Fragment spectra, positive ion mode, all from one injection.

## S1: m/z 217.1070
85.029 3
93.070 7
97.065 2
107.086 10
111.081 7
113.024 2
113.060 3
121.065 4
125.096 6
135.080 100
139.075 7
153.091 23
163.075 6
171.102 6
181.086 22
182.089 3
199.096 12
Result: C10H17O5+; most likely C10H16O5 as [M+H]+. No structure assigned. Eluted at 3.7 min.
Peak formulas, by exact mass: m/z 93.070 C7H9+ loss of C3H8O5; m/z 107.086 C8H11+ loss of C2H6O5; m/z 111.081 C7H11O+ loss of C3H6O4; m/z 121.065 C8H9O+ loss of C2H8O4; m/z 125.096 C8H13O+ loss of C2H4O4; m/z 139.075 C8H11O2+ loss of C2H6O3; m/z 153.091 C9H13O2+ loss of CH2O2 + H2O; m/z 163.075 C10H11O2+ loss of 3 H2O; m/z 171.102 C9H15O3+ loss of CH2O2; m/z 181.086 C10H13O3+ loss of 2 H2O; m/z 199.096 C10H15O4+ loss of H2O

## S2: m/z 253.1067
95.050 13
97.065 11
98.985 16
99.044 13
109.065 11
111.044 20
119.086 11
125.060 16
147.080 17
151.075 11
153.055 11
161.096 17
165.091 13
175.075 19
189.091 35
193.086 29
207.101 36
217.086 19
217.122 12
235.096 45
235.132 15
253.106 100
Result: The ion is C13H17O5+. Eluted at 3.8 min.
Peak formulas, by exact mass: m/z 95.050 C6H7O+ loss of C7H10O4; m/z 97.065 C6H9O+ loss of C7H8O4; m/z 99.044 C5H7O2+ loss of C8H10O3; m/z 109.065 C7H9O+ loss of C6H8O4; m/z 111.044 C6H7O2+ loss of C7H10O3; m/z 119.086 C9H11+ loss of C4H6O5; m/z 125.060 C7H9O2+ loss of C6H8O3; m/z 147.080 C10H11O+ loss of C3H6O4; m/z 151.075 C9H11O2+ loss of C4H6O3; m/z 153.055 C8H9O3+ loss of C5H8O2; m/z 161.096 C11H13O+ loss of C2H4O4; m/z 165.091 C10H13O2+ loss of C3H4O3; m/z 175.075 C11H11O2+ loss of C2H6O3; m/z 189.091 C12H13O2+ loss of CH2O2 + H2O; m/z 193.086 C11H13O3+ loss of C2H4O2; m/z 207.101 C12H15O3+ loss of CH2O2; m/z 217.086 C13H13O3+ loss of 2 H2O; m/z 235.096 C13H15O4+ loss of H2O; m/z 253.106 C13H17O5+ (precursor)

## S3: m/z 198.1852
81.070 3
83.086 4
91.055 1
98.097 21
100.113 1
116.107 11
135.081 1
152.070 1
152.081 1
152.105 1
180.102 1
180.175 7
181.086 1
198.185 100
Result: C12H24NO+; most likely C12H23NO as [M+H]+. No structure assigned. Class: Organooxygen compounds. Eluted at 3.8 min.
Peak formulas, by exact mass: m/z 81.070 C6H9+ loss of C6H15NO; m/z 83.086 C6H11+ loss of C6H13NO; m/z 98.097 C6H12N+ loss of C6H12O; m/z 116.107 C6H14NO+ loss of C6H10; m/z 180.175 C12H22N+ loss of H2O; m/z 198.185 C12H24NO+ (precursor)
Possible structures for C12H23NO [M+H]+ (probability): 2-(cyclohexylamino)cyclohexan-1-ol, OC1CCCCC1NC1CCCCC1 (0.45); not listed (0.55)

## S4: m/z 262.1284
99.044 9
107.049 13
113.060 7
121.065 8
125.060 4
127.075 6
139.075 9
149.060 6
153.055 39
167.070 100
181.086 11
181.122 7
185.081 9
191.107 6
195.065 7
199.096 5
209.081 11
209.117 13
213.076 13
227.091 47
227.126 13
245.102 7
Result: C11H20NO6+; most likely C11H16O6 as [M+NH4]+. No structure assigned. Eluted at 3.8 min.
Peak formulas, by exact mass: m/z 99.044 C5H7O2+ loss of C6H13NO4; m/z 107.049 C7H7O+ loss of C4H13NO5; m/z 113.060 C6H9O2+ loss of C5H11NO4; m/z 121.065 C8H9O+ loss of C3H11NO5; m/z 125.060 C7H9O2+ loss of C4H11NO4; m/z 127.075 C7H11O2+ loss of C4H9NO4; m/z 139.075 C8H11O2+ loss of C3H9NO4; m/z 149.060 C9H9O2+ loss of C2H11NO4; m/z 153.055 C8H9O3+ loss of C3H11NO3; m/z 167.070 C9H11O3+ loss of C2H9NO3; m/z 181.086 C10H13O3+ loss of CH7NO3; m/z 185.081 C9H13O4+ loss of C2H7NO2; m/z 195.065 C10H11O4+ loss of CH9NO2; m/z 199.096 C10H15O4+ loss of CH5NO2; m/z 209.081 C11H13O4+ loss of 2 H2O + NH3; m/z 213.076 C10H13O5+ loss of CH7NO; m/z 227.091 C11H15O5+ loss of H2O + NH3; m/z 245.102 C11H17O6+ loss of NH3

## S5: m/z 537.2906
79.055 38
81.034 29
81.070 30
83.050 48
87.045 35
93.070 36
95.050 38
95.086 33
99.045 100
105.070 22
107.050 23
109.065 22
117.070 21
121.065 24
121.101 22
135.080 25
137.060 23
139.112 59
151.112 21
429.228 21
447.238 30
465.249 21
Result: C25H45O12+; most likely C25H44O12 as [M+H]+. No structure assigned. Eluted at 3.8 min.
Peak formulas, by exact mass: m/z 79.055 C6H7+; m/z 81.034 C5H5O+; m/z 81.070 C6H9+; m/z 83.050 C5H7O+; m/z 87.045 C4H7O2+; m/z 93.070 C7H9+; m/z 95.050 C6H7O+; m/z 95.086 C7H11+; m/z 99.045 C5H7O2+; m/z 105.070 C8H9+; m/z 107.050 C7H7O+; m/z 109.065 C7H9O+; m/z 117.070 C9H9+; m/z 121.065 C8H9O+; m/z 137.060 C8H9O2+; m/z 139.112 C9H15O+; m/z 151.112 C10H15O+; m/z 447.238 C25H35O7+ loss of H10O5; m/z 465.249 C25H37O8+ loss of H8O4

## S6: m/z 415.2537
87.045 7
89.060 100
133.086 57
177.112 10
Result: Tentative: Nonaethylene glycol (C18H38O10, [M+H]+), OCCOCCOCCOCCOCCOCCOCCOCCOCCO, or a close isomer. Eluted at 3.8 min.
Peak formulas, by exact mass: m/z 87.045 C4H7O2+; m/z 89.060 C4H9O2+; m/z 177.112 C8H17O4+

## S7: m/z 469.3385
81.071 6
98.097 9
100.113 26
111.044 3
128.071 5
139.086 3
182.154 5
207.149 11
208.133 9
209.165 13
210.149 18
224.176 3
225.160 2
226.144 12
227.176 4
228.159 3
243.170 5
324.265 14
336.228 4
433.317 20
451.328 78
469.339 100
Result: C24H45N4O5+; most likely C24H44N4O5 as [M+H]+. No structure assigned. Class: Lactams. Eluted at 3.8 min.
Peak formulas, by exact mass: m/z 81.071 C6H9+; m/z 98.097 C6H12N+; m/z 100.113 C6H14N+; m/z 128.071 C6H10NO2+; m/z 139.086 C7H11N2O+; m/z 182.154 C11H20NO+; m/z 207.149 C12H19N2O+; m/z 208.133 C12H18NO2+; m/z 209.165 C12H21N2O+; m/z 210.149 C12H20NO2+; m/z 224.176 C12H22N3O+; m/z 226.144 C12H20NO3+; m/z 227.176 C12H23N2O2+; m/z 228.159 C12H22NO3+; m/z 243.170 C12H23N2O3+; m/z 324.265 C18H34N3O2+ loss of C6H11NO3; m/z 336.228 C18H30N3O3+ loss of C6H15NO2; m/z 433.317 C24H41N4O3+ loss of 2 H2O; m/z 451.328 C24H43N4O4+ loss of H2O; m/z 469.339 C24H45N4O5+ (precursor)

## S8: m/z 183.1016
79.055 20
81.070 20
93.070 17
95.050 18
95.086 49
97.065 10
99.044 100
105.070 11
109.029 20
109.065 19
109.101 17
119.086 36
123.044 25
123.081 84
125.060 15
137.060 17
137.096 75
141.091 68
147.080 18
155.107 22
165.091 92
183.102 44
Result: The ion is C10H15O3+. Eluted at 3.8 min.
Peak formulas, by exact mass: m/z 79.055 C6H7+ loss of C4H8O3; m/z 81.070 C6H9+ loss of C4H6O3; m/z 93.070 C7H9+ loss of C3H6O3; m/z 95.050 C6H7O+ loss of C4H8O2; m/z 95.086 C7H11+ loss of C3H4O3; m/z 97.065 C6H9O+ loss of C4H6O2; m/z 99.044 C5H7O2+ loss of C5H8O; m/z 105.070 C8H9+ loss of C2H6O3; m/z 109.029 C6H5O2+ loss of C4H10O; m/z 109.065 C7H9O+ loss of C3H6O2; m/z 109.101 C8H13+ loss of C2H2O3; m/z 119.086 C9H11+ loss of CH2O2 + H2O; m/z 123.044 C7H7O2+ loss of C3H8O; m/z 125.060 C7H9O2+ loss of C3H6O; m/z 137.060 C8H9O2+ loss of C2H6O; m/z 137.096 C9H13O+ loss of CH2O2; m/z 141.091 C8H13O2+ loss of C2H2O; m/z 147.080 C10H11O+ loss of 2 H2O; m/z 155.107 C9H15O2+ loss of CO; m/z 165.091 C10H13O2+ loss of H2O; m/z 183.102 C10H15O3+ (precursor)

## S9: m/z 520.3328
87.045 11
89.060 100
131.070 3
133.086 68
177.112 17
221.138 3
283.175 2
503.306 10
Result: C22H46O12, seen as [M+NH4]+. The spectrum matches undecaethylene glycol, OCCOCCOCCOCCOCCOCCOCCOCCOCCOCCOCCO (MSI level 2). Eluted at 3.8 min.
Peak formulas, by exact mass: m/z 87.045 C4H7O2+; m/z 89.060 C4H9O2+; m/z 131.070 C6H11O3+; m/z 177.112 C8H17O4+; m/z 221.138 C10H21O5+; m/z 503.306 C22H47O12+ loss of NH3

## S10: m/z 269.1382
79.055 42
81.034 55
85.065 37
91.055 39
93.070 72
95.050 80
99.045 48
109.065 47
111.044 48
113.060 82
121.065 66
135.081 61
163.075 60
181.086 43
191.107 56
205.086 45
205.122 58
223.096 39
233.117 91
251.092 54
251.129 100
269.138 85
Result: The ion is C14H21O5+. Eluted at 3.9 min.
Peak formulas, by exact mass: m/z 79.055 C6H7+ loss of C8H14O5; m/z 81.034 C5H5O+ loss of C9H16O4; m/z 85.065 C5H9O+ loss of C9H12O4; m/z 91.055 C7H7+ loss of C7H14O5; m/z 93.070 C7H9+ loss of C7H12O5; m/z 95.050 C6H7O+ loss of C8H14O4; m/z 99.045 C5H7O2+ loss of C9H14O3; m/z 109.065 C7H9O+ loss of C7H12O4; m/z 111.044 C6H7O2+ loss of C8H14O3; m/z 113.060 C6H9O2+ loss of C8H12O3; m/z 121.065 C8H9O+ loss of C6H12O4; m/z 163.075 C10H11O2+ loss of C4H10O3; m/z 181.086 C10H13O3+ loss of C4H8O2; m/z 191.107 C12H15O2+ loss of C2H6O3; m/z 205.086 C12H13O3+ loss of C2H8O2; m/z 205.122 C13H17O2+ loss of CH2O2 + H2O; m/z 223.096 C12H15O4+ loss of C2H6O; m/z 233.117 C14H17O3+ loss of 2 H2O; m/z 251.129 C14H19O4+ loss of H2O; m/z 269.138 C14H21O5+ (precursor)

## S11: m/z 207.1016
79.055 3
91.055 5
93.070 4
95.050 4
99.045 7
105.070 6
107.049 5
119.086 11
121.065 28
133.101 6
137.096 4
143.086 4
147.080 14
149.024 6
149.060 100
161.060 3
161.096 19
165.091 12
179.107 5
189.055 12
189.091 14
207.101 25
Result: The ion is C12H15O3+. Eluted at 3.9 min.
Peak formulas, by exact mass: m/z 91.055 C7H7+ loss of C5H8O3; m/z 95.050 C6H7O+ loss of C6H8O2; m/z 99.045 C5H7O2+ loss of C7H8O; m/z 105.070 C8H9+ loss of C4H6O3; m/z 107.049 C7H7O+ loss of C5H8O2; m/z 119.086 C9H11+ loss of C3H4O3; m/z 121.065 C8H9O+ loss of C4H6O2; m/z 143.086 C11H11+ loss of CH2O2 + H2O; m/z 147.080 C10H11O+ loss of C2H4O2; m/z 149.024 C8H5O3+ loss of C4H10; m/z 149.060 C9H9O2+ loss of C3H6O; m/z 161.096 C11H13O+ loss of CH2O2; m/z 165.091 C10H13O2+ loss of C2H2O; m/z 179.107 C11H15O2+ loss of CO; m/z 189.091 C12H13O2+ loss of H2O; m/z 207.101 C12H15O3+ (precursor)

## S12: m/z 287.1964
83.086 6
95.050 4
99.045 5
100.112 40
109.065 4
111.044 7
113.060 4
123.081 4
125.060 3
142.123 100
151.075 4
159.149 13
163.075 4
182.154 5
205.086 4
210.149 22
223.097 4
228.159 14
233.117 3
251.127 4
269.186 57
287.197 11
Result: C14H27N2O4+; most likely C14H26N2O4 as [M+H]+. No structure assigned. Eluted at 3.9 min.
Peak formulas, by exact mass: m/z 83.086 C6H11+; m/z 99.045 C5H7O2+ loss of C9H20N2O2; m/z 100.112 C6H14N+ loss of C8H13NO4; m/z 109.065 C7H9O+ loss of C7H18N2O3; m/z 111.044 C6H7O2+ loss of C8H20N2O2; m/z 113.060 C6H9O2+ loss of C8H18N2O2; m/z 142.123 C8H16NO+ loss of C6H11NO3; m/z 159.149 C8H19N2O+ loss of C6H8O3; m/z 182.154 C11H20NO+ loss of C3H7NO3; m/z 210.149 C12H20NO2+ loss of C2H7NO2; m/z 228.159 C12H22NO3+ loss of C2H5NO; m/z 269.186 C14H25N2O3+ loss of H2O; m/z 287.197 C14H27N2O4+ (precursor)
Possible structures for C14H26N2O4 [M+H]+ (probability): CC(=O)NCCCCCCNC(=O)CCCCC(=O)O (in silico) (0.17); not listed (0.83)

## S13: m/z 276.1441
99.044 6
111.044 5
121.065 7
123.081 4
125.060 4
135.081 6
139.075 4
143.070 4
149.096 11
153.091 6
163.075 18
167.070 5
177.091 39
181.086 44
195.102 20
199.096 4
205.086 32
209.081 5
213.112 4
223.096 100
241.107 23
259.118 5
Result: The ion is C12H22NO6+. Eluted at 3.9 min.
Peak formulas, by exact mass: m/z 99.044 C5H7O2+ loss of C7H15NO4; m/z 111.044 C6H7O2+ loss of C6H15NO4; m/z 121.065 C8H9O+ loss of C4H13NO5; m/z 139.075 C8H11O2+ loss of C4H11NO4; m/z 153.091 C9H13O2+ loss of C3H9NO4; m/z 163.075 C10H11O2+ loss of C2H11NO4; m/z 167.070 C9H11O3+ loss of C3H11NO3; m/z 177.091 C11H13O2+ loss of CH9NO4; m/z 181.086 C10H13O3+ loss of C2H9NO3; m/z 195.102 C11H15O3+ loss of CH7NO3; m/z 199.096 C10H15O4+ loss of C2H7NO2; m/z 205.086 C12H13O3+ loss of H9NO3; m/z 209.081 C11H13O4+ loss of CH9NO2; m/z 213.112 C11H17O4+ loss of CH5NO2; m/z 223.096 C12H15O4+ loss of 2 H2O + NH3; m/z 241.107 C12H17O5+ loss of H2O + NH3; m/z 259.118 C12H19O6+ loss of NH3

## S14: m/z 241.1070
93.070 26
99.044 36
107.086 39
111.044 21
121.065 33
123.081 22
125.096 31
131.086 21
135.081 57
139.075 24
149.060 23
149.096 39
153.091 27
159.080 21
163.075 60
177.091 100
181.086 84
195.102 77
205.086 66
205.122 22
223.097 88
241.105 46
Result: The ion is C12H17O5+. Possibly an in-source product of S13. Eluted at 3.9 min.
Peak formulas, by exact mass: m/z 93.070 C7H9+ loss of C5H8O5; m/z 99.044 C5H7O2+ loss of C7H10O3; m/z 107.086 C8H11+ loss of C4H6O5; m/z 111.044 C6H7O2+ loss of C6H10O3; m/z 121.065 C8H9O+ loss of C4H8O4; m/z 125.096 C8H13O+ loss of C4H4O4; m/z 131.086 C10H11+ loss of C2H6O5; m/z 139.075 C8H11O2+ loss of C4H6O3; m/z 149.060 C9H9O2+ loss of C3H8O3; m/z 153.091 C9H13O2+ loss of C3H4O3; m/z 159.080 C11H11O+ loss of CH6O4; m/z 163.075 C10H11O2+ loss of C2H6O3; m/z 177.091 C11H13O2+ loss of CH2O2 + H2O; m/z 181.086 C10H13O3+ loss of C2H4O2; m/z 195.102 C11H15O3+ loss of CH2O2; m/z 205.086 C12H13O3+ loss of 2 H2O; m/z 223.097 C12H15O4+ loss of H2O; m/z 241.105 C12H17O5+ (precursor)

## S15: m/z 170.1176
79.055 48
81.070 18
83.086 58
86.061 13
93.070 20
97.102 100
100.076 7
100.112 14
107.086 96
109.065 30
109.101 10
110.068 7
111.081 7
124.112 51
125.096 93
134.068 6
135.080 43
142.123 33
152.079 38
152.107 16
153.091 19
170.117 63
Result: The ion is C9H16NO2+. Eluted at 4.0 min.
Peak formulas, by exact mass: m/z 79.055 C6H7+ loss of C3H9NO2; m/z 81.070 C6H9+ loss of C3H7NO2; m/z 83.086 C6H11+ loss of C3H5NO2; m/z 86.061 C4H8NO+ loss of C5H8O; m/z 93.070 C7H9+ loss of C2H7NO2; m/z 97.102 C7H13+ loss of C2H3NO2; m/z 100.076 C5H10NO+ loss of C4H6O; m/z 100.112 C6H14N+ loss of C3H2O2; m/z 107.086 C8H11+ loss of CH5NO2; m/z 109.065 C7H9O+ loss of C2H7NO; m/z 109.101 C8H13+ loss of CH3NO2; m/z 111.081 C7H11O+ loss of C2H5NO; m/z 124.112 C8H14N+ loss of CH2O2; m/z 125.096 C8H13O+ loss of CH3NO; m/z 142.123 C8H16NO+ loss of CO; m/z 152.107 C9H14NO+ loss of H2O; m/z 153.091 C9H13O2+ loss of NH3; m/z 170.117 C9H16NO2+ (precursor)

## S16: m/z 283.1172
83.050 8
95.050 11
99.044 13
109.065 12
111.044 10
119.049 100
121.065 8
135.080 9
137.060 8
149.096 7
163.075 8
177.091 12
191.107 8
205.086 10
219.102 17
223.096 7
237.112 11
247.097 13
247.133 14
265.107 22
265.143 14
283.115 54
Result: No annotation. Eluted at 4.0 min.

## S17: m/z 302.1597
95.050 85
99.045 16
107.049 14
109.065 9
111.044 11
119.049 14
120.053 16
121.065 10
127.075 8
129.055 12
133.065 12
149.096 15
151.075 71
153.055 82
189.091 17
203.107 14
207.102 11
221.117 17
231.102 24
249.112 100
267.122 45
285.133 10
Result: C14H24NO6+; most likely C14H20O6 as [M+NH4]+. No structure assigned. Eluted at 4.0 min.
Peak formulas, by exact mass: m/z 95.050 C6H7O+; m/z 99.045 C5H7O2+; m/z 107.049 C7H7O+ loss of C7H17NO5; m/z 109.065 C7H9O+ loss of C7H15NO5; m/z 111.044 C6H7O2+ loss of C8H17NO4; m/z 119.049 C8H7O+ loss of C6H17NO5; m/z 121.065 C8H9O+ loss of C6H15NO5; m/z 127.075 C7H11O2+ loss of C7H13NO4; m/z 129.055 C6H9O3+ loss of C8H15NO3; m/z 133.065 C9H9O+ loss of C5H15NO5; m/z 151.075 C9H11O2+ loss of C5H13NO4; m/z 153.055 C8H9O3+ loss of C6H15NO3; m/z 189.091 C12H13O2+ loss of C2H11NO4; m/z 203.107 C13H15O2+ loss of CH9NO4; m/z 207.102 C12H15O3+ loss of C2H9NO3; m/z 221.117 C13H17O3+ loss of CH7NO3; m/z 231.102 C14H15O3+ loss of H9NO3; m/z 249.112 C14H17O4+ loss of 2 H2O + NH3; m/z 267.122 C14H19O5+ loss of H2O + NH3; m/z 285.133 C14H21O6+ loss of NH3

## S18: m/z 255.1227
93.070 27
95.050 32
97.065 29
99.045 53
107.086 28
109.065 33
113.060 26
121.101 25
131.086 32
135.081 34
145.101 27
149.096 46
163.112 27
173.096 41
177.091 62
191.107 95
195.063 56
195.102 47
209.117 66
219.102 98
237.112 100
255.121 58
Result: No annotation. Eluted at 4.0 min.

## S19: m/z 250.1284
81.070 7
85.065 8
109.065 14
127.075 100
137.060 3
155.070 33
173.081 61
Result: C10H20NO6+; most likely C10H16O6 as [M+NH4]+. No structure assigned. Eluted at 4.1 min.
Peak formulas, by exact mass: m/z 81.070 C6H9+ loss of C4H11NO6; m/z 85.065 C5H9O+ loss of C5H11NO5; m/z 109.065 C7H9O+ loss of C3H11NO5; m/z 127.075 C7H11O2+ loss of C3H9NO4; m/z 155.070 C8H11O3+ loss of C2H9NO3; m/z 173.081 C8H13O4+ loss of C2H7NO2
Possible structures for C10H16O6 [M+NH4]+ (probability): 4-acetyloxyoctanedioic acid, CC(=O)OC(CCCC(=O)O)CCC(=O)O (0.10); not listed (0.90)

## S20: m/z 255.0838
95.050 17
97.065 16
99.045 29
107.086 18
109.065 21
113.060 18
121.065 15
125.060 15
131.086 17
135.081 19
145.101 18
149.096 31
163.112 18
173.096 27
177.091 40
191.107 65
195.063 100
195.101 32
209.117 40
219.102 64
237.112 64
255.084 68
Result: The ion is C10H16NaO6+. Eluted at 4.1 min.
Peak formulas, by exact mass: m/z 95.050 C6H7O+ loss of C4H9NaO5; m/z 97.065 C6H9O+ loss of C4H7NaO5; m/z 99.045 C5H7O2+ loss of C5H9NaO4; m/z 107.086 C8H11+ loss of C2H5NaO6; m/z 109.065 C7H9O+ loss of C3H7NaO5; m/z 113.060 C6H9O2+ loss of C4H7NaO4; m/z 121.065 C8H9O+ loss of C2H7NaO5; m/z 125.060 C7H9O2+ loss of C3H7NaO4; m/z 195.063 C8H12NaO4+ loss of C2H4O2; m/z 255.084 C10H16NaO6+ (precursor)

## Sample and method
Study organism: Lingulodinium
Acquired on: Q Exactive
Method: positive mode
Material: sea spray aerosol (PPL extracted)
Setting: coastal pier, red tide bloom
Study: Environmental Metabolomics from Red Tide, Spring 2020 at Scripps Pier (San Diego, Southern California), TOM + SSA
